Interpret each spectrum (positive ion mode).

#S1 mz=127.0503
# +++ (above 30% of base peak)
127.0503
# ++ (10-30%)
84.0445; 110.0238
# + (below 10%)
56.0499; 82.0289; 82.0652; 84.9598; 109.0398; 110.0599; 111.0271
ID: Thymine, C5H6N2O2, [M+H]+, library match (level 2). SMILES Cc1c[nH]c(=O)[nH]c1=O. Elutes at 29 s.
Assigned peaks: 56.0499 = C3H6N+ (C2HNO2 lost); 82.0289 = C4H4NO+ (CH3NO lost); 84.0445 = C4H6NO+ (HNCO lost); 109.0398 = C5H5N2O+ (H2O lost); 110.0238 = C5H4NO2+ (NH3 lost); 127.0503 = precursor

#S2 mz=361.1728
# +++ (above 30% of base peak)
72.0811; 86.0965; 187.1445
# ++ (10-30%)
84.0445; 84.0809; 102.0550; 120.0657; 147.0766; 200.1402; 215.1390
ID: Likely formula C14H24N4O7 ([M+H]+, ion C14H25N4O7+). Confidence 0.93. Elutes at 32 s.
Assigned peaks: 72.0811 = C4H10N+; 84.0445 = C4H6NO+; 84.0809 = C5H10N+; 86.0965 = C5H12N+; 102.0550 = C4H8NO2+; 120.0657 = C4H10NO3+; 147.0766 = C5H11N2O3+; 187.1445 = C9H19N2O2+ (C5H6N2O5 lost); 200.1402 = C9H18N3O2+ (C5H7NO5 lost); 215.1390 = C10H19N2O3+ (C4H6N2O4 lost)

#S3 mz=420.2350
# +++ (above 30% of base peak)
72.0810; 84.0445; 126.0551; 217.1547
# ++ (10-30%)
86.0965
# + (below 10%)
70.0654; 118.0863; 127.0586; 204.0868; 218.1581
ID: Tentative composition C18H34N3O8+. Confidence 0.52. Elutes at 137 s.
Assigned peaks: 70.0654 = C4H8N+; 72.0810 = C4H10N+; 84.0445 = C4H6NO+; 86.0965 = C5H12N+; 118.0863 = C5H12NO2+; 126.0551 = C6H8NO2+; 204.0868 = C8H14NO5+; 217.1547 = C10H21N2O3+

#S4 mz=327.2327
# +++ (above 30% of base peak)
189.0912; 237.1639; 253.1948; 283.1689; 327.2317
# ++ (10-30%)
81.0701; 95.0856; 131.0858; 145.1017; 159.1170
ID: Tentative composition C22H31O2+. Confidence 0.70. Elutes at 211 s.
Assigned peaks: 81.0701 = C6H9+; 95.0856 = C7H11+; 131.0858 = C10H11+ (C12H20O2 lost); 145.1017 = C11H13+ (C11H18O2 lost); 159.1170 = C12H15+ (C10H16O2 lost); 189.0912 = C12H13O2+ (C10H18 lost); 237.1639 = C18H21+ (C4H10O2 lost); 253.1948 = C19H25+ (C3H6O2 lost); 283.1689 = C19H23O2+ (C3H8 lost); 327.2317 = precursor

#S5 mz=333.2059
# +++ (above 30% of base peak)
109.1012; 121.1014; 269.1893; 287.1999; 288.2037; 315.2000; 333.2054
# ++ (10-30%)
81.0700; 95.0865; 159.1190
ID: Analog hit: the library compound | CC1(C(=O)O)CCCC2(C)C1CCC13CC(CCC21)C1(CO)OC31 | [M+H-H2O]+ | delta +15.9949 | +O. Ion formula C20H29O4+. Treat the relationship as a lead only. Elutes at 256 s.
Assigned peaks: 81.0700 = C6H9+; 95.0865 = C7H11+; 109.1012 = C8H13+; 121.1014 = C9H13+; 269.1893 = C19H25O+ (CH2O2 + H2O lost); 287.1999 = C19H27O2+ (CH2O2 lost); 333.2054 = precursor

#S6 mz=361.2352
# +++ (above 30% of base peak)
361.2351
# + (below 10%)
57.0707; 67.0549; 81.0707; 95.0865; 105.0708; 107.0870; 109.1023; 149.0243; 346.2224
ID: Likely formula C20H34O4 ([M+Na]+, ion C20H34NaO4+). Confidence 0.92. Elutes at 288 s.
Assigned peaks: 57.0707 = C4H9+; 67.0549 = C5H7+; 81.0707 = C6H9+; 95.0865 = C7H11+; 105.0708 = C8H9+; 109.1023 = C8H13+; 361.2351 = precursor

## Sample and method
Species: Mus musculus
Mass spectrometer: Q-Exactive
Preparation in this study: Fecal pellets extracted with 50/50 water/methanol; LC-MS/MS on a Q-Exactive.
Sample metadata: treatment: room air control; extract: 50/50 water/methanol; setting: On counter; time: collection 10; material: feces; genotype: LDLR knockout; dose: 8 weeks; latitude and longitude as deposited: 32.84 N, 117.26 W; cage: 3; medium: high-fat diet
Data set: Mouse Fecal Metabolites
Keywords: Mouse, Fecal, Feces
MassIVE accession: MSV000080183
